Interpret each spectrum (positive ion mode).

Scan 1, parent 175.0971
91.052 7
93.070 9 C7H9+ loss of CH6O4
111.082 24
116.105 6
121.064 6 C8H9O+ loss of 3 H2O
121.099 6
129.090 7
133.100 7
134.997 6
139.075 8 C8H11O2+ loss of 2 H2O
141.089 14
146.998 10
147.082 7
147.116 6
154.064 10
157.086 100 C8H13O3+ loss of H2O
158.002 16
158.090 16
161.093 7
169.046 6
173.068 8
175.097 76 C8H15O4+ precursor
Identity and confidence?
Ion C8H15O4+, likely [M+H]+ of C8H14O4; structure open. Estimated probability 0.93. It comes off at 178 s.

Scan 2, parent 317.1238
131.048 18 C9H7O+ loss of C5H14O7
178.064 29
181.082 19
182.057 40 C9H10O4+•
189.050 17
194.058 46 C10H10O4+•
197.082 100 C10H13O4+ loss of C4H8O4
203.074 34
204.083 22
209.080 80 C11H13O4+ loss of C3H8O4
210.086 19
211.074 18
227.094 61
235.093 23
251.091 46 C13H15O5+ loss of CH6O3
255.123 20 C13H19O5+ loss of CH2O3
263.093 49 C14H15O5+ loss of 3 H2O
281.101 86 C14H17O6+ loss of 2 H2O
282.106 20
298.156 20
299.112 22 C14H19O7+ loss of H2O
301.165 17
Annotation?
Ion formula C14H21O8+; adduct and structure open. May be an in-source fragment. Estimated probability 0.91. It comes off at 159 s.

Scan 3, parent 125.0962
91.056 13
93.036 12
95.085 9 C7H11+ loss of CH2O
97.100 26 C7H13+ loss of CO
105.066 12
107.086 35 C8H11+ loss of H2O
125.096 100 C8H13O+ precursor
What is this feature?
Ion formula C8H13O+; adduct and structure open. Estimated probability 0.93. It comes off at 167 s.

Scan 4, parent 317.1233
102.092 37
167.035 21
167.068 45
179.036 24
181.088 35
182.057 75 C9H10O4+•
184.078 21
185.082 43
191.070 24 C11H11O3+ loss of C3H10O5
194.059 90 C10H10O4+•
195.065 22 C10H11O4+ loss of C4H10O4
197.082 100 C10H13O4+ loss of C4H8O4
209.081 88 C11H13O4+ loss of C3H8O4
211.077 21
219.064 25 C12H11O4+ loss of C2H10O4
219.103 24
227.090 73
228.095 20
251.092 33 C13H15O5+ loss of CH6O3
263.091 46 C14H15O5+ loss of 3 H2O
281.101 85 C14H17O6+ loss of 2 H2O
282.107 28
Identity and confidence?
Ion formula C14H21O8+; adduct and structure open. May be an in-source fragment. Estimated probability 1.00. It comes off at 160 s.

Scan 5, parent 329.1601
107.049 100 C7H7O+
108.051 11
127.112 6 C8H15O+
145.051 7
149.061 11
149.097 70 C10H13O+ loss of C6H12O6
150.099 6
157.067 11
173.060 25 C11H9O2+ loss of C5H16O5
185.096 7 C13H13O+ loss of C3H12O6
191.105 8
197.095 10 C14H13O+ loss of C2H12O6
215.070 6 C13H11O3+ loss of C3H14O4
215.106 21 C14H15O2+ loss of C2H10O5
216.112 7
233.081 17 C13H13O4+ loss of C3H12O3
233.118 27 C14H17O3+ loss of C2H8O4
239.106 8 C16H15O2+ loss of H10O5
257.116 11 C16H17O3+ loss of H8O4
275.129 13 C16H19O4+ loss of 3 H2O
293.217 7
295.153 6
Which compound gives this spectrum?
Ion C16H25O7+, likely [M+H]+ of C16H24O7; structure open. Estimated probability 0.96. It comes off at 173 s.
Chance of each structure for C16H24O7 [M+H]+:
0.32 Rhododendrin, CC(CCc1ccc(O)cc1)OC1OC(CO)C(O)C(O)C1O
0.10 CC(O)CCc1ccc(OC2OC(CO)C(O)C(O)C2O)cc1
0.58 other

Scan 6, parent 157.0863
83.086 71 C6H11+ loss of C2H2O3
87.083 15
93.070 16 C7H9+ loss of CH2O2 + H2O
95.085 12 C7H11+ loss of CH2O3
97.067 12
99.081 13 C6H11O+ loss of C2H2O2
108.083 13
109.102 14
111.080 48 C7H11O+ loss of CH2O2
113.098 16
115.036 17
116.107 15
116.976 13
123.081 13
129.091 31 C7H13O2+ loss of CO
138.060 16
138.103 10
139.076 60 C8H11O2+ loss of H2O
140.079 10
141.095 13
154.996 13
157.086 100 C8H13O3+ precursor
Annotation?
Ion formula C8H13O3+; adduct and structure open. Estimated probability 0.99. It comes off at 182 s.

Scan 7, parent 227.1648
99.044 16 C5H7O2+ loss of C8H16O
99.081 9 C6H11O+ loss of C7H12O2
109.102 27
121.101 12 C9H13+ loss of C4H10O3
123.082 38
125.097 16
127.075 22 C7H11O2+ loss of C6H12O
127.112 34 C8H15O+ loss of C5H8O2
133.100 18 C10H13+ loss of C3H10O3
135.081 18
149.096 16 C10H13O+ loss of C3H10O2
149.130 19
151.111 27 C10H15O+ loss of C3H8O2
153.091 20 C9H13O2+ loss of C4H10O
163.110 10
165.127 11 C11H17O+ loss of C2H6O2
169.085 16 C9H13O3+ loss of C4H10
191.141 24
209.115 17
209.154 100 C13H21O2+ loss of H2O
210.155 24
227.164 35 C13H23O3+ precursor
Identity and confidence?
Ion C13H23O3+, likely [M+H]+ of C13H22O3; structure open. Estimated probability 0.92. It comes off at 176 s.

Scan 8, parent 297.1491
105.069 8 C8H9+ loss of C11H12O3
107.049 9 C7H7O+ loss of C12H14O2
132.059 8
165.088 9
175.115 13
195.103 9 C11H15O3+ loss of C8H6
199.075 15 C13H11O2+ loss of C6H10O
211.076 73 C14H11O2+ loss of C5H10O
212.080 16
223.075 8 C15H11O2+ loss of C4H10O
225.091 15 C15H13O2+ loss of C4H8O
237.092 25 C16H13O2+ loss of C3H8O
241.090 12
253.120 11
261.127 9 C19H17O+ loss of 2 H2O
267.083 10
277.174 8
279.138 100 C19H19O2+ loss of H2O
279.197 14
280.145 15 C19H20O2+•
295.151 8
297.151 18 C19H21O3+ precursor
What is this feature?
Ion C19H21O3+, likely [M+H]+ of C19H20O3; structure open. Estimated probability 0.93. It comes off at 185 s.
Chance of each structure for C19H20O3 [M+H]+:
0.11 Acerogenin L, O=C1CCCCc2ccc(cc2)Oc2cc(ccc2O)CC1
0.05 Oc1ccc2cc1Oc1ccc(cc1)CCC(O)CCC=C2 (in silico)
0.84 other

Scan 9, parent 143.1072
79.053 9
81.068 7
83.086 9 C6H11+ loss of C2H4O2
85.065 10 C5H9O+ loss of C3H6O
88.074 7
91.054 9 C7H7+ loss of CH8O2
97.065 5 C6H9O+ loss of C2H6O
97.100 39 C7H13+ loss of CH2O2
98.104 9
101.060 11 C5H9O2+ loss of C3H6
107.086 17 C8H11+ loss of 2 H2O
108.087 6
112.992 7
113.026 8
115.072 13
120.021 7
122.033 11
125.061 8
125.096 46 C8H13O+ loss of H2O
126.098 9
128.064 10
143.107 100 C8H15O2+ precursor
What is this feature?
Ion formula C8H15O2+; adduct and structure open. Likely class: Lactones. Estimated probability 1.00. It comes off at 170 s.
Chance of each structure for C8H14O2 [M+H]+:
0.30 gamma-Octanolactone, CCCCC1CCC(=O)O1
0.15 4,6-dimethyloxepan-2-one, CC1COC(=O)CC(C)C1
0.07 CCCC1CCCC(=O)O1
0.48 other

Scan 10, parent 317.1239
115.040 8
133.050 9 C5H9O4+ loss of C9H12O4
166.065 8
167.072 16
178.063 18 C10H10O3+•
179.035 8
181.087 11 C10H13O3+ loss of C4H8O5
182.059 20
185.080 17 C9H13O4+ loss of C5H8O4
194.057 37 C10H10O4+•
195.064 14
197.081 61 C10H13O4+ loss of C4H8O4
198.085 8
209.081 100 C11H13O4+ loss of C3H8O4
210.084 8
221.080 10 C12H13O4+ loss of C2H8O4
227.092 60 C11H15O5+ loss of C3H6O3
251.094 15
263.093 30 C14H15O5+ loss of 3 H2O
281.103 66 C14H17O6+ loss of 2 H2O
282.102 14
299.114 15 C14H19O7+ loss of H2O
Annotation?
Ion formula C14H21O8+; adduct and structure open. May be an in-source fragment. Estimated probability 1.00. It comes off at 163 s.

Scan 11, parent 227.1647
99.044 17 C5H7O2+ loss of C8H16O
111.080 25 C7H11O+ loss of C6H12O2
123.082 19
125.097 16
127.075 26 C7H11O2+ loss of C6H12O
127.113 28 C8H15O+ loss of C5H8O2
131.091 16
133.101 17 C10H13+ loss of C3H10O3
135.077 17
141.095 28
151.111 36 C10H15O+ loss of C3H8O2
153.093 14
157.103 13
167.108 16
169.088 18
173.130 19
191.144 39 C13H19O+ loss of 2 H2O
208.108 15
209.117 29
209.154 100 C13H21O2+ loss of H2O
210.158 18
227.164 53 C13H23O3+ precursor
What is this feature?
Ion formula C13H23O3+; adduct and structure open. Estimated probability 0.97. It comes off at 175 s.

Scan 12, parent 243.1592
95.049 14 C6H7O+ loss of C7H16O3
97.066 15
99.043 32
101.060 20 C5H9O2+ loss of C8H14O2
109.064 18
119.084 16
121.065 16 C8H9O+ loss of C5H14O3
123.078 15
125.097 28 C8H13O+ loss of C5H10O3
127.075 14 C7H11O2+ loss of C6H12O2
135.089 14
139.108 16
143.107 52 C8H15O2+ loss of C5H8O2
149.096 40 C10H13O+ loss of C3H10O3
153.091 23 C9H13O2+ loss of C4H10O2
167.106 26 C10H15O2+ loss of C3H8O2
189.123 20
207.098 15
207.138 100 C13H19O2+ loss of 2 H2O
225.150 45 C13H21O3+ loss of H2O
226.147 13
243.158 36 C13H23O4+ precursor
Identity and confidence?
Ion C13H23O4+, likely [M+H]+ of C13H22O4; structure open. Estimated probability 0.92. It comes off at 171 s.

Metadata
Listed for the study as a whole: Homo sapiens, environmental samples
MS platform: maXis
Study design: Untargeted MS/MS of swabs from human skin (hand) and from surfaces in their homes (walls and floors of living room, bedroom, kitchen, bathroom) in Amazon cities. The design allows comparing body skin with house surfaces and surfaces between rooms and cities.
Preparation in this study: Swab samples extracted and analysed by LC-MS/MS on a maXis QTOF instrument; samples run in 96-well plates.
Material: house wall surface
Project: Amazon skin and environmental samples
Repository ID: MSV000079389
